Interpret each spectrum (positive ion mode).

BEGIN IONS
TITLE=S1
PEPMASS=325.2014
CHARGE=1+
95.0857 15 C7H11+
107.0857 15 C8H11+
133.1014 15 C10H13+
145.1014 15 C11H13+
149.0964 15 C10H13O+
163.1120 17 C11H15O+
191.1070 16 C12H15O2+
209.1174 100 C12H17O3+
237.1122 67 C13H17O4+ (C5H12O lost)
247.1698 16 C16H23O2+ (C2H6O3 lost)
265.1808 27 C16H25O3+ (C2H4O2 lost)
279.1963 37 C17H27O3+ (CH2O2 lost)
293.1751 23 C17H25O4+ (CH4O lost)
307.1916 32 C18H27O4+ (H2O lost)
END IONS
Composition C18H29O5+; not identified further. Estimated probability 0.97. tR 9.8 min.

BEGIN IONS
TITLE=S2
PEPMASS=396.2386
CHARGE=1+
81.0701 5 C6H9+
85.0286 14 C4H5O2+
95.0857 5 C7H11+
119.0857 5 C9H11+
171.1169 4 C13H15+
173.1327 5 C13H17+
185.1538 100 C11H21O2+
269.1542 7 C18H21O2+
287.1648 5 C18H23O3+
301.1806 8 C19H25O3+ (C2H9NO3 lost)
329.1754 9 C20H25O4+ (CH9NO2 lost)
347.1863 12 C20H27O5+ (CH7NO lost)
361.2017 8 C21H29O5+ (H2O + NH3 lost)
379.2118 5 C21H31O6+ (NH3 lost)
END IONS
Ion C21H34NO6+, likely [M+NH4]+ of C21H30O6; structure open. Estimated probability 0.98. tR 9.8 min.

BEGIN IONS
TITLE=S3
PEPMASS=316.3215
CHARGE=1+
81.0701 2 C6H9+
88.0759 11 C4H10NO+
95.0857 2 C7H11+
106.0864 14 C4H12NO2+
109.1014 2 C8H13+
175.1120 2
189.1276 2
207.1382 2
217.1229 4
235.1332 3
249.1492 3
267.1601 2
298.3107 4 C19H40NO+ (H2O lost)
316.3218 100 precursor
END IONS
Composition C19H42NO2+; not identified further. Estimated probability 0.93. tR 9.7 min.
Ranked candidates: 0.30 FA 19:0, CCCCCCCCCCCCCCCCCCC(=O)O as [M+NH4]+; 0.18 2-[2-hydroxyethyl(pentadecyl)amino]ethanol, CCCCCCCCCCCCCCCN(CCO)CCO as [M+H]+; 0.14 Methyl stearate, CCCCCCCCCCCCCCCCCC(=O)OC as [M+NH4]+; 0.38 none of these

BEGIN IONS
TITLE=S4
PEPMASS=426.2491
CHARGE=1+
81.0702 62 C6H9+
95.0856 67 C7H11+
107.0857 58 C8H11+
109.1014 54 C8H13+
119.0857 54 C9H11+
121.1013 54 C9H13+
133.1013 56 C10H13+
299.1647 74 C19H23O3+
317.1754 62 C19H25O4+
327.1595 57 C20H23O4+ (C2H13NO3 lost)
331.1909 67 C20H27O4+ (C2H9NO3 lost)
345.1703 58 C20H25O5+ (C2H11NO2 lost)
359.1857 88 C21H27O5+ (CH9NO2 lost)
377.1966 100 C21H29O6+ (CH7NO lost)
END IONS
Ion C22H36NO7+, likely [M+NH4]+ of C22H32O7; structure open. Estimated probability 0.99. tR 9.9 min.

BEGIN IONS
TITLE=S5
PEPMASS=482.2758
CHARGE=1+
93.0700 29 C7H9+
95.0857 32 C7H11+
107.0857 32 C8H11+
109.0650 29 C7H9O+
119.0858 32 C9H11+
131.0859 29 C10H11+
133.1014 29 C10H13+
145.1014 34 C11H13+
173.1328 64 C13H17+
187.1485 49 C14H19+
215.1436 32 C15H19O+
247.1698 100 C16H23O2+
415.2112 31 C24H31O6+ (CH9NO2 lost)
433.2282 31
END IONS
Ion C25H40NO8+, likely [M+NH4]+ of C25H36O8; structure open. Estimated probability 0.98. tR 9.9 min.

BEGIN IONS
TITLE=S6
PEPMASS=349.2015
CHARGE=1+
81.0701 78 C6H9+
95.0857 80 C7H11+
107.0857 72 C8H11+
109.1013 69 C8H13+
119.0857 86 C9H11+
133.1013 79 C10H13+
145.1014 69 C11H13+
157.1015 66 C12H13+
159.1171 71 C12H15+
257.1540 73 C17H21O2+ (C3H8O3 lost)
271.1697 97 C18H23O2+ (C2H6O3 lost)
299.1645 65 C19H23O3+ (CH6O2 lost)
317.1753 100 C19H25O4+ (CH4O lost)
349.2014 96 precursor
END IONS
Composition C20H29O5+; not identified further. Estimated probability 1.00. tR 9.9 min.

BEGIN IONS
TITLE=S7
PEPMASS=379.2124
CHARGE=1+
81.0702 80 C6H9+
93.0700 76 C7H9+
95.0857 82 C7H11+
107.0857 84 C8H11+
119.0857 79 C9H11+
121.1013 83 C9H13+
133.1013 78 C10H13+
145.1014 75 C11H13+
159.1170 76 C12H15+
269.1540 100 C18H21O2+
287.1646 76 C18H23O3+ (C3H8O3 lost)
301.1803 84 C19H25O3+ (C2H6O3 lost)
329.1752 76 C20H25O4+ (CH6O2 lost)
347.1860 71 C20H27O5+ (CH4O lost)
END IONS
Ion C21H31O6+, likely [M+H]+ of C21H30O6; structure open. Estimated probability 0.87. tR 9.8 min.

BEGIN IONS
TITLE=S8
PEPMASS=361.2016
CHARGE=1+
81.0702 48 C6H9+
93.0701 50 C7H9+
95.0857 55 C7H11+
107.0856 54 C8H11+
121.1012 48 C9H13+
167.0708 79 C9H11O3+
168.0740 58
255.1384 49 C17H19O2+
269.1540 60 C18H21O2+ (C3H8O3 lost)
283.1697 63 C19H23O2+ (C2H6O3 lost)
301.1803 52 C19H25O3+ (C2H4O2 lost)
311.1647 53 C20H23O3+ (CH6O2 lost)
329.1753 83 C20H25O4+ (CH4O lost)
361.2011 100 precursor
END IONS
Composition C21H29O5+; not identified further. Estimated probability 1.00. tR 9.9 min.

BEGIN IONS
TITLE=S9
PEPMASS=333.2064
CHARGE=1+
81.0702 34 C6H9+
93.0700 41 C7H9+
95.0856 43 C7H11+
107.0857 65 C8H11+
119.0857 37 C9H11+
121.1013 39 C9H13+
145.1013 43 C11H13+
171.1170 36 C13H15+
213.1279 37 C15H17O+
273.1490 37 C17H21O3+ (C3H8O lost)
283.1696 37 C19H23O2+ (CH6O2 lost)
301.1804 43 C19H25O3+ (CH4O lost)
315.1962 62 C20H27O3+ (H2O lost)
333.2068 100 precursor
END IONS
Composition C20H29O4+; not identified further. Estimated probability 1.00. tR 9.9 min.

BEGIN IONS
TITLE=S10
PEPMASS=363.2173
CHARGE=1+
81.0702 76 C6H9+
95.0857 85 C7H11+
107.0857 83 C8H11+
109.0650 78 C7H9O+
109.1013 66 C8H13+
119.0857 70 C9H11+
121.1013 86 C9H13+
133.1013 77 C10H13+
271.1697 79 C18H23O2+ (C3H8O3 lost)
285.1853 77 C19H25O2+ (C2H6O3 lost)
313.1807 100 C20H25O3+ (CH6O2 lost)
331.1912 96 C20H27O4+ (CH4O lost)
345.2068 87 C21H29O4+ (H2O lost)
363.2177 79 precursor
END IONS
Composition C21H31O5+; not identified further. Estimated probability 0.99. tR 9.9 min.

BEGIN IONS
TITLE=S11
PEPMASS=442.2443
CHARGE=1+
227.1075 25 C15H15O2+
241.1229 37 C16H17O2+
251.1074 29
269.1177 57
283.1336 35
287.1292 23
297.1135 51
301.1443 52
311.1288 23 C19H19O4+
329.1392 79 C19H21O5+
333.1700 25 C19H25O5+
343.1544 24 C20H23O5+ (C2H13NO3 lost)
361.1649 100 C20H25O6+ (C2H11NO2 lost)
393.1911 40 C21H29O7+ (CH7NO lost)
END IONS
Ion C22H36NO8+, likely [M+NH4]+ of C22H32O8; structure open. Estimated probability 0.99. tR 9.7 min.

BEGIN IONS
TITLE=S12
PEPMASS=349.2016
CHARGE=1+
81.0702 55 C6H9+
93.0700 57 C7H9+
95.0856 67 C7H11+
105.0700 55 C8H9+
107.0856 77 C8H11+
119.0857 62 C9H11+
125.0963 73 C8H13O+
133.1013 63 C10H13+
257.1541 66 C17H21O2+ (C3H8O3 lost)
271.1697 74 C18H23O2+ (C2H6O3 lost)
299.1646 60 C19H23O3+ (CH6O2 lost)
317.1753 100 C19H25O4+ (CH4O lost)
331.1910 63 C20H27O4+ (H2O lost)
349.2021 80 precursor
END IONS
Composition C20H29O5+; not identified further. Estimated probability 1.00. tR 9.7 min.

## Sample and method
Source given for the study: environmental samples
MS platform: Q Exactive
Study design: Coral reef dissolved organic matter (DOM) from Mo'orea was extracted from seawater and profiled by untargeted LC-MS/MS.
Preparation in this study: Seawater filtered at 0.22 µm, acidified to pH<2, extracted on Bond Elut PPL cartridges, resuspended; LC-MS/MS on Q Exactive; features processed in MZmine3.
Setting: coral reef, Mo'orea
Method: Q Exactive LC-MS/MS, PPL extract
Material: seawater DOM (PPL extract)
Title: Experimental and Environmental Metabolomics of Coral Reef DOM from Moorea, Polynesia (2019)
